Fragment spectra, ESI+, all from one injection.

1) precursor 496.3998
**VERY STRONG (over 50%)** 397.311 [C27H41O2+] / 429.337 [C28H45O3+]
**STRONG (20 to 50%)** 389.305 / 447.347 [C28H47O4+]
**MEDIUM (5 to 20%)** 81.070 [C6H9+] / 133.101 [C10H13+] / 189.091 [C12H13O2+] / 203.107 [C13H15O2+] / 273.258 [C20H33+] / 315.270 / 379.300 [C27H39O+] / 411.326 [C28H43O2+]
**WEAK (up to 5%)** 95.086 [C7H11+] / 107.049 [C7H7O+] / 145.101 [C11H13+] / 183.102 [C10H15O3+] / 217.123 [C14H17O2+] / 285.185
Result: Likely formula C29H50O5 ([M+NH4]+, ion C29H54NO5+). RT = 12.7 min

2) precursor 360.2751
**VERY STRONG (over 50%)** 265.216 [C17H29O2+] / 279.195 [C17H27O3+] / 360.270
**STRONG (20 to 50%)** 81.069 [C6H9+] / 95.086 [C7H11+] / 109.101 [C8H13+] / 153.091 [C9H13O2+] / 163.075 [C10H11O2+] / 183.175 [C12H23O+] / 215.180 [C16H23+] / 233.190 [C16H25O+] / 261.185 [C17H25O2+] / 311.222 [C18H31O4+]
**MEDIUM (5 to 20%)** 121.101 [C9H13+] / 123.117 [C9H15+] / 133.101 [C10H13+] / 135.117 [C10H15+] / 203.128 [C10H19O4+]
Result: Likely formula C19H34O5 ([M+NH4]+, ion C19H38NO5+). RT = 10.5 min

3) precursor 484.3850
**VERY STRONG (over 50%)** 89.060 [C4H9O2+] / 133.086 [C6H13O3+]
**STRONG (20 to 50%)** 85.101 [C6H13+] / 177.112 [C8H17O4+] / 467.359 [C24H51O8+]
**MEDIUM (5 to 20%)** 83.086 [C6H11+] / 111.044 [C6H7O2+] / 117.055 [C5H9O3+] / 117.091 [C6H13O2+] / 201.112 [C10H17O4+] / 229.217 [C14H29O2+] / 273.243 / 307.053 / 327.202 [C14H31O8+]
**WEAK (up to 5%)** 81.070 [C6H9+] / 87.044 [C4H7O2+] / 99.117 [C7H15+] / 115.075 [C6H11O2+]
Result: Likely formula C24H50O8 ([M+NH4]+, ion C24H54NO8+). Class: Organooxygen compounds. RT = 10.2 min.
Possible structures for C24H50O8 [M+NH4]+ (probability): CCCCCCCCCCOCCOCCOCCOCCOCCOCCOCCO: 0.50 | none of these: 0.50

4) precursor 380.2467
**VERY STRONG (over 50%)** 126.022 [C2H8NO3S+]
**MEDIUM (5 to 20%)** 108.011 [C2H6NO2S+] / 362.237 [C18H36NO4S+]
**WEAK (up to 5%)** 81.070 [C6H9+] / 83.086 / 93.070 / 95.086 / 97.101 / 107.086 / 109.101 / 117.055 / 121.101 / 123.117 / 135.117 / 153.128 / 197.154 / 237.222 / 380.249 [C18H38NO5S+ precursor]
Result: Likely formula C18H37NO5S ([M+H]+, ion C18H38NO5S+). Class: Fatty Acyls. RT = 10.0 min

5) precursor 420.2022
**VERY STRONG (over 50%)** 207.102 [C12H15O3+]
**STRONG (20 to 50%)** 237.112 [C13H17O4+]
**MEDIUM (5 to 20%)** 95.086 [C7H11+] / 119.085 [C9H11+] / 135.081 [C9H11O+] / 149.096 [C10H13O+] / 259.029 / 403.212 / 420.201 [C22H30NO7+ precursor]
**WEAK (up to 5%)** 109.102 / 121.101 / 147.080 [C10H11O+] / 289.143 [C17H21O4+] / 325.180 / 371.188 / 385.200 / 388.290 / 405.064
Result: Likely formula C22H26O7 ([M+NH4]+, ion C22H30NO7+). RT = 9.6 min

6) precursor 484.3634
**VERY STRONG (over 50%)** 117.055 [C5H9O3+]
**MEDIUM (5 to 20%)** 81.070 [C6H9+] / 85.101 [C6H13+] / 87.044 [C4H7O2+] / 95.086 [C7H11+] / 109.101 [C8H13+] / 121.065 [C8H9O+] / 135.081 [C9H11O+] / 165.091 [C10H13O2+] / 299.149 [C15H23O6+] / 333.279 [C22H37O2+]
**WEAK (up to 5%)** 83.086 / 93.070 / 123.117 / 133.102 / 149.097 / 169.026 / 317.158
Result: Likely formula C27H46O6 ([M+NH4]+, ion C27H50NO6+). Class: Phenol ethers. RT = 11.4 min

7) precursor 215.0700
**VERY STRONG (over 50%)** 137.023 [C7H5O3+] / 215.070 [C13H11O3+ precursor]
**STRONG (20 to 50%)** 105.034 [C7H5O+]
**MEDIUM (5 to 20%)** 95.086 / 96.089 / 151.075 / 162.136
**WEAK (up to 5%)** 81.070 / 82.073 / 83.086 / 85.065 / 109.101 / 110.105 / 120.089 / 123.081 / 134.105 / 180.146 / 198.157
Result: Likely formula C13H10O3 ([M+H]+, ion C13H11O3+). RT = 8.5 min

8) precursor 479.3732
**VERY STRONG (over 50%)** 397.311 [C27H41O2+] / 429.337 [C28H45O3+]
**STRONG (20 to 50%)** 389.304 [C25H41O3+]
**MEDIUM (5 to 20%)** 81.070 [C6H9+] / 83.085 [C6H11+] / 95.085 [C7H11+] / 97.101 [C7H13+] / 107.049 [C7H7O+] / 109.101 [C8H13+] / 119.086 [C9H11+] / 161.133 [C12H17+] / 183.102 [C10H15O3+] / 189.091 [C12H13O2+] / 203.106 [C13H15O2+] / 273.259 / 315.267 / 411.327 [C28H43O2+] / 447.347 [C28H47O4+]
Result: Likely formula C29H50O5 ([M+H]+, ion C29H51O5+). RT = 12.7 min

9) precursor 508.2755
**VERY STRONG (over 50%)** 83.049 [C5H7O+] / 101.060 [C5H9O2+]
**STRONG (20 to 50%)** 155.071 [C8H11O3+] / 169.086 [C9H13O3+]
**MEDIUM (5 to 20%)** 81.070 [C6H9+] / 87.044 [C4H7O2+] / 95.086 [C7H11+] / 107.086 [C8H11+] / 109.065 [C7H9O+] / 115.075 [C6H11O2+] / 119.071 [C5H11O3+] / 119.086 [C9H11+] / 135.080 [C9H11O+] / 173.081 [C8H13O4+] / 183.102 [C10H15O3+] / 187.097 [C9H15O4+] / 205.108 [C9H17O5+] / 287.150 [C14H23O6+]
Result: Likely formula C23H38O11 ([M+NH4]+, ion C23H42NO11+). Class: Carboxylic acids and derivatives. RT = 9.6 min

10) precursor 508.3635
**VERY STRONG (over 50%)** 159.065 [C7H11O4+]
**STRONG (20 to 50%)** 99.044 [C5H7O2+]
**MEDIUM (5 to 20%)** 81.070 [C6H9+] / 85.101 [C6H13+] / 89.060 / 93.070 [C7H9+] / 95.086 [C7H11+] / 99.080 [C6H11O+] / 107.086 [C8H11+] / 109.101 [C8H13+] / 115.039 [C5H7O3+] / 119.086 [C9H11+] / 147.117 [C11H15+] / 262.253 [C18H32N+] / 280.260 / 427.286 [C27H39O4+] / 447.350 / 508.362 [C29H50NO6+ precursor]
Result: Tentative composition C29H50NO6+. RT = 11.4 min

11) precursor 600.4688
**VERY STRONG (over 50%)** 89.060 [C4H9O2+] / 133.086 [C6H13O3+]
**STRONG (20 to 50%)** 177.112 [C8H17O4+]
**MEDIUM (5 to 20%)** 85.101 [C6H13+] / 87.044 [C4H7O2+] / 97.101 [C7H13+] / 111.117 [C8H15+] / 117.091 [C6H13O2+] / 257.248 [C16H33O2+] / 283.263 [C18H35O2+] / 301.274 [C18H37O3+] / 447.347 / 564.390 / 583.442 [C30H63O10+]
**WEAK (up to 5%)** 81.070 / 95.086 / 105.070 / 600.471 [C30H66NO10+ precursor]
Result: Likely formula C30H62O10 ([M+NH4]+, ion C30H66NO10+). RT = 10.9 min.
Possible structures for C30H62O10 [M+NH4]+ (probability): CCCCCCCCCCOCC(C)OCC(C)OCCOCCOCCOCCOCCOCCOCCO: 0.51 | Polidocanol, CCCCCCCCCCCCOCCOCCOCCOCCOCCOCCOCCOCCOCCO: 0.03 | none of these: 0.46

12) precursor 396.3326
**VERY STRONG (over 50%)** 89.060 [C4H9O2+] / 133.086 [C6H13O3+]
**STRONG (20 to 50%)** 239.149 [C10H23O6+]
**MEDIUM (5 to 20%)** 85.101 [C6H13+] / 151.097 [C6H15O4+] / 177.112 [C8H17O4+] / 378.316 / 379.306 [C20H43O6+]
**WEAK (up to 5%)** 81.070 / 83.086 / 87.044 / 95.086 / 119.086 / 129.091 [C7H13O2+] / 141.164 / 195.123 / 229.217 / 347.185
Result: Likely formula C20H42O6 ([M+NH4]+, ion C20H46NO6+). RT = 10.3 min.
Possible structures for C20H42O6 [M+NH4]+ (probability): 2-[2-[2-[2-(2-decoxyethoxy)ethoxy]ethoxy]ethoxy]ethanol, CCCCCCCCCCOCCOCCOCCOCCOCCO: 0.52 | CCCCC(C)CCCCOCCOCCOCCOCCOCCO: 0.06 | CCCCCCC(C)CCOCCOCCOCCOCCOCCO: 0.05 | CC(C)CCCCCCCOCCOCCOCCOCCOCCO: 0.04 | CCCCCC(C)CCCOCCOCCOCCOCCOCCO: 0.04 | none of these: 0.29

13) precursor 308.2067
**VERY STRONG (over 50%)** 117.055 [C5H9O3+]
**STRONG (20 to 50%)** 125.096 [C8H13O+] / 290.231
**MEDIUM (5 to 20%)** 97.101 [C7H13+] / 103.039 [C4H7O3+] / 135.065 [C5H11O4+] / 157.123 [C9H17O2+] / 262.236
**WEAK (up to 5%)** 81.070 / 83.086 [C6H11+] / 107.086 / 143.107 / 169.122 / 259.155 / 291.183
Result: Likely formula C14H26O6 ([M+NH4]+, ion C14H30NO6+). RT = 9.0 min

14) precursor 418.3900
**VERY STRONG (over 50%)** 89.060 / 151.097 [C6H15O4+]
**STRONG (20 to 50%)** 83.086 [C6H11+] / 97.101 [C7H13+] / 133.086
**MEDIUM (5 to 20%)** 81.070 [C6H9+] / 95.086 [C7H11+] / 107.070 [C4H11O3+] / 111.117 [C8H15+]
**WEAK (up to 5%)** 85.101 [C6H13+] / 87.044 / 109.101 / 123.117 / 125.133 / 201.113 / 386.306 / 401.216 / 401.363 [C24H49O4+]
Result: Likely formula C24H48O4 ([M+NH4]+, ion C24H52NO4+). Class: Organooxygen compounds. RT = 11.9 min.
Possible structures for C24H48O4 [M+NH4]+ (probability): 2-[2-[2-[(Z)-octadec-9-enoxy]ethoxy]ethoxy]ethanol, CCCCCCCCC=CCCCCCCCCOCCOCCOCCO: 0.44 | none of these: 0.56

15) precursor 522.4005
**VERY STRONG (over 50%)** 522.401 [C27H56NO8+ precursor]
**MEDIUM (5 to 20%)** 87.044 [C4H7O2+] / 101.060 [C5H9O2+] / 111.044 [C6H7O2+] / 115.075 [C6H11O2+] / 120.102 [C5H14NO2+] / 318.301 [C18H40NO3+] / 362.327 [C20H44NO4+]
**WEAK (up to 5%)** 83.049 [C5H7O+] / 85.029 [C4H5O2+] / 88.076 [C4H10NO+] / 102.091 [C5H12NO+] / 129.055 [C6H9O3+] / 187.097 [C9H15O4+] / 245.138 [C12H21O5+] / 259.154 [C13H23O5+] / 287.149 [C14H23O6+] / 301.165
Result: The ion is C27H56NO8+. RT = 9.2 min

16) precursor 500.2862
**VERY STRONG (over 50%)** 159.065 [C7H11O4+] / 177.128 [C12H17O+] / 207.102 [C12H15O3+] / 263.164 [C16H23O3+]
**STRONG (20 to 50%)** 87.044 [C4H7O2+] / 111.044 [C6H7O2+]
**MEDIUM (5 to 20%)** 95.086 [C7H11+] / 99.044 [C5H7O2+] / 102.091 / 115.039 [C5H7O3+] / 115.075 [C6H11O2+] / 121.065 [C8H9O+] / 163.076 [C10H11O2+] / 183.066 [C9H11O4+] / 219.138 [C14H19O2+]
**WEAK (up to 5%)** 81.070 [C6H9+] / 123.081 / 161.096
Result: Likely formula C25H38O9 ([M+NH4]+, ion C25H42NO9+). RT = 9.9 min

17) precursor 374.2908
**VERY STRONG (over 50%)** 279.232 [C18H31O2+]
**MEDIUM (5 to 20%)** 81.070 [C6H9+] / 95.086 [C7H11+] / 109.101 [C8H13+] / 121.101 [C9H13+] / 123.117 [C9H15+] / 135.117 [C10H15+] / 229.196 [C17H25+] / 247.206 [C17H27O+] / 275.201 [C18H27O2+] / 293.211 [C18H29O3+] / 325.238 [C19H33O4+]
**WEAK (up to 5%)** 93.070 / 107.085 / 137.133 [C10H17+] / 149.133 [C11H17+] / 167.107 [C10H15O2+] / 231.211
Result: The ion is C20H40NO5+. RT = 10.7 min

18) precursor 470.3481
**VERY STRONG (over 50%)** 128.071 [C6H10NO2+] / 186.149 [C10H20NO2+]
**STRONG (20 to 50%)** 81.070 [C6H9+] / 100.076 [C5H10NO+] / 111.044 [C6H7O2+] / 143.070 [C7H11O3+] / 154.123 [C9H16NO+] / 160.097 [C7H14NO3+] / 169.122 [C10H17O2+] / 279.232 [C18H31O2+] / 311.258 [C19H35O3+] / 328.212 [C17H30NO5+]
**MEDIUM (5 to 20%)** 95.086 [C7H11+] / 109.102 [C8H13+] / 115.076 [C6H11O2+] / 142.159 [C9H20N+] / 161.081 [C7H13O4+] / 296.186 [C16H26NO4+]
Result: The ion is C26H48NO6+. RT = 10.5 min

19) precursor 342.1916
**VERY STRONG (over 50%)** 197.081 [C10H13O4+]
**STRONG (20 to 50%)** 99.044 [C5H7O2+]
**MEDIUM (5 to 20%)** 293.138 [C16H21O5+]
**WEAK (up to 5%)** 81.070 / 99.081 / 109.065 / 141.091 / 151.076 / 154.063 / 169.086 / 182.058 / 233.118 / 261.112 / 275.128 / 283.190 / 325.167
Result: Likely formula C17H24O6 ([M+NH4]+, ion C17H28NO6+). RT = 9.0 min.
Possible structures for C17H24O6 [M+NH4]+ (probability): COC(=O)CCC(C)=CCc1c(C)c(O)c(OC)c(OC)c1O: 0.34 | COc1c(O)c(C)c2c(c1OC)OC(C)(CCCCC(=O)O)C2: 0.07 | none of these: 0.59

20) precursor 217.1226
**VERY STRONG (over 50%)** 161.060 [C10H9O2+]
**STRONG (20 to 50%)** 217.123 [C14H17O2+ precursor]
**MEDIUM (5 to 20%)** 93.070 [C7H9+] / 97.101 [C7H13+] / 107.086 [C8H11+] / 125.096 [C8H13O+] / 135.081 [C9H11O+] / 139.112 / 171.102
**WEAK (up to 5%)** 83.086 / 149.133 / 157.102 / 157.122 / 167.107 / 171.117 / 198.971 / 199.113 / 203.128
Result: The ion is C14H17O2+. RT = 9.1 min

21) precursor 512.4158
**VERY STRONG (over 50%)** 89.060 [C4H9O2+] / 133.086 [C6H13O3+]
**MEDIUM (5 to 20%)** 85.101 [C6H13+] / 117.091 [C6H13O2+] / 170.118 [C9H16NO2+] / 177.112 [C8H17O4+] / 257.248 [C16H33O2+] / 327.201 [C14H31O8+] / 495.390 [C26H55O8+]
**WEAK (up to 5%)** 87.044 / 97.101 [C7H13+] / 99.117 / 111.117 / 169.195 / 172.134 / 213.222 / 221.139 / 301.274
Result: The ion is C26H58NO8+. RT = 10.9 min

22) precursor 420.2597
**VERY STRONG (over 50%)** 83.086 [C6H11+] / 161.081 [C7H13O4+] / 243.159 [C13H23O4+]
**STRONG (20 to 50%)** 111.044 [C6H7O2+] / 143.070 [C7H11O3+]
**MEDIUM (5 to 20%)** 115.075 [C6H11O2+] / 129.055 [C6H9O3+]
**WEAK (up to 5%)** 83.049 / 97.065 / 101.060 / 211.133 / 215.128 / 229.144
Result: Likely formula C20H34O8 ([M+NH4]+, ion C20H38NO8+). RT = 10.1 min

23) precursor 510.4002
**VERY STRONG (over 50%)** 117.055 [C5H9O3+]
**MEDIUM (5 to 20%)** 85.101 [C6H13+] / 89.060 [C4H9O2+] / 133.086 [C6H13O3+] / 161.081 [C7H13O4+] / 311.170 [C13H27O8+]
**WEAK (up to 5%)** 81.070 [C6H9+] / 87.044 / 93.070 [C7H9+] / 95.086 / 107.086 [C8H11+] / 109.101 / 119.086 / 121.101 / 133.101 / 145.102 / 177.112 [C8H17O4+] / 510.403 [C26H56NO8+ precursor]
Result: Likely formula C26H52O8 ([M+NH4]+, ion C26H56NO8+). Class: Carboxylic acids and derivatives. RT = 11.2 min.
Possible structures for C26H52O8 [M+NH4]+ (probability): CCCCCCCCCCCCCOCCOCCOCCOCCOCCOCC(=O)OC: 0.52 | none of these: 0.48

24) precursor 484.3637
**VERY STRONG (over 50%)** 142.086 [C7H12NO2+] / 186.149 [C10H20NO2+]
**STRONG (20 to 50%)** 125.060 [C7H9O2+] / 128.143 [C8H18N+] / 143.070 [C7H11O3+] / 154.123 [C9H16NO+] / 174.113 [C8H16NO3+] / 279.232 [C18H31O2+]
**MEDIUM (5 to 20%)** 95.086 [C7H11+] / 109.101 [C8H13+] / 111.081 [C7H11O+] / 127.112 [C8H15O+] / 169.122 [C10H17O2+] / 175.097 [C8H15O4+] / 310.201 [C17H28NO4+] / 311.258 [C19H35O3+] / 342.228 [C18H32NO5+] / 484.359 [C27H50NO6+ precursor]
Result: The ion is C27H50NO6+. RT = 10.6 min

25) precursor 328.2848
**VERY STRONG (over 50%)** 186.149 [C10H20NO2+]
**STRONG (20 to 50%)** 154.123 [C9H16NO+]
**MEDIUM (5 to 20%)** 109.101 [C8H13+] / 142.159 [C9H20N+]
**WEAK (up to 5%)** 95.086 / 111.117 / 119.086 / 137.096
Result: Tentative composition C19H38NO3+. RT = 9.0 min

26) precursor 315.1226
**VERY STRONG (over 50%)** 101.060 [C5H9O2+]
**MEDIUM (5 to 20%)** 105.034 [C7H5O+] / 187.112 [C13H15O+] / 215.071 [C13H11O3+] / 283.097 [C17H15O4+]
**WEAK (up to 5%)** 137.023 / 199.112 / 205.122 / 241.086 / 297.187 / 315.125 [C18H19O5+ precursor]
Result: Likely formula C18H18O5 ([M+H]+, ion C18H19O5+). RT = 10.2 min.
Possible structures for C18H18O5 [M+H]+ (probability): methyl 4-(4-benzoyl-3-hydroxyphenoxy)butanoate, COC(=O)CCCOc1ccc(C(=O)c2ccccc2)c(O)c1: 0.41 | none of these: 0.59

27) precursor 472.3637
**VERY STRONG (over 50%)** 143.070 [C7H11O3+] / 161.081 [C7H13O4+]
**STRONG (20 to 50%)** 81.070 [C6H9+] / 95.086 [C7H11+] / 111.044 [C6H7O2+] / 115.075 [C6H11O2+] / 245.227 [C18H29+] / 263.237 [C18H31O+]
**MEDIUM (5 to 20%)** 83.086 [C6H11+] / 97.101 [C7H13+] / 107.086 [C8H11+] / 109.101 [C8H13+] / 121.101 [C9H13+] / 123.117 [C9H15+] / 129.055 [C6H9O3+] / 133.101 [C10H13+] / 147.117 [C11H15+] / 149.133 [C11H17+]
Result: The ion is C26H50NO6+. RT = 11.4 min

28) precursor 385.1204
**VERY STRONG (over 50%)** 367.110 [C21H20O4P+]
**STRONG (20 to 50%)** 268.264
**MEDIUM (5 to 20%)** 115.054 [C9H7+] / 178.078 / 197.036 [C9H10O3P+] / 251.047 [C12H12O4P+] / 273.068 [C15H14O3P+] / 339.078 [C19H16O4P+]
**WEAK (up to 5%)** 81.070 / 91.054 / 95.086 [C7H11+] / 107.085 / 117.070 [C9H9+] / 121.101 / 133.101 / 183.081 / 327.078 [C18H16O4P+] / 385.124 [C21H22O5P+ precursor]
Result: Likely formula C21H21O5P ([M+H]+, ion C21H22O5P+). RT = 9.9 min

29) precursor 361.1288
**VERY STRONG (over 50%)** 105.034 [C7H5O+]
**STRONG (20 to 50%)** 253.086 [C16H13O3+]
**MEDIUM (5 to 20%)** 129.055 [C6H9O3+] / 137.023 [C7H5O3+] / 149.060 [C9H9O2+] / 175.039 [C10H7O3+] / 193.050 [C10H9O4+] / 215.070 [C13H11O3+] / 251.091 [C13H15O5+] / 361.128 [C19H21O7+ precursor]
**WEAK (up to 5%)** 87.044 / 91.039 / 95.049 / 115.075 / 121.065 / 227.071 / 271.097 / 301.107
Result: The ion is C19H21O7+. RT = 9.0 min

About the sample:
Source given for the study: environmental samples
MS platform: Q Exactive
Setting: coral reef, Moorea
Material: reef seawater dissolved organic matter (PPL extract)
Extract: solid-phase extraction (PPL)
Study: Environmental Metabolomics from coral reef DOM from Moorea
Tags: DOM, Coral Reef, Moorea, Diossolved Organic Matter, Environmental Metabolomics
